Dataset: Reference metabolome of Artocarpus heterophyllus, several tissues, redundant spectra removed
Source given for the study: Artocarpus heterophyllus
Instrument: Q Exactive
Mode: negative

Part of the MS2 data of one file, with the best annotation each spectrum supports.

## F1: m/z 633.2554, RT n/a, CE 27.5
633.2522 ... 208 C32H41O13- (precursor)
413.1451 ... 376 C19H25O10-
340.1639 ... 45
339.1601 ... 332 C21H23O4-
220.1056 ... 57
219.1023 ... 999 C13H15O3-
217.0869 ... 44 C13H13O3-
204.0786 ... 222 C12H12O3-•
176.0840 ... 66
119.0492 ... 719
101.0232 ... 59
99.0076 ... 93
71.0126 ... 103
59.0125 ... 73
Composition C32H41O13-; not identified further.

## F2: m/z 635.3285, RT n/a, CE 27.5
635.3279 ... 639 C30H51O14- (precursor)
473.2755 ... 111 C24H41O9-
455.2646 ... 112 C24H39O8-
413.2552 ... 155 C22H37O7-
335.2226 ... 171 C20H31O4-
311.2228 ... 999 C18H31O4-
295.2280 ... 240 C18H31O3-
113.0235 ... 114
101.0233 ... 189
89.0231 ... 218
88.9868 ... 327
87.0076 ... 144
71.0125 ... 297
59.0126 ... 314
C30H51O14-; most likely C30H52O14 as [M-H]-. No structure assigned.

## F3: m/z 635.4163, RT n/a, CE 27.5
327.2178 ... 999 C18H31O5-
325.2018 ... 549 C18H29O5-
309.2065 ... 391
307.1917 ... 590 C18H27O4-
291.1969 ... 306 C18H27O3-
289.1814 ... 398 C18H25O3-
213.1126 ... 490
201.1125 ... 671
199.1333 ... 70
171.1018 ... 122
127.1119 ... 109
125.0961 ... 129
113.0965 ... 90 C7H13O-
57.0332 ... 75
Composition C36H59O9-; not identified further.

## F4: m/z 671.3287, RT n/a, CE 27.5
671.3251 ... 205 C33H42F3N8O4- (precursor)
653.3175 ... 181 C33H40F3N8O3- loss of H2O
461.2027 ... 183
336.1240 ... 669
227.1285 ... 185
225.1127 ... 678
209.1177 ... 999
207.1019 ... 480
200.0473 ... 455
181.1227 ... 105
163.1119 ... 126
99.0076 ... 110
71.0125 ... 146
59.0125 ... 211
Formula only (level 4): C33H43F3N8O4, [M-H]-.

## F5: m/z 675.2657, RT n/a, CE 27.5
675.2660 ... 117 C34H43O14- (precursor)
633.2554 ... 114 C32H41O13- loss of C2H2O
455.1558 ... 183 C21H27O11-
413.1449 ... 68 C19H25O10-
339.1600 ... 343 C21H23O4-
220.1054 ... 70
219.1021 ... 999 C13H15O3-
204.0786 ... 215 C12H12O3-•
179.0703 ... 41
176.0834 ... 60
121.0282 ... 46
119.0492 ... 622
71.0126 ... 44
59.0125 ... 54
Composition C34H43O14-; not identified further.
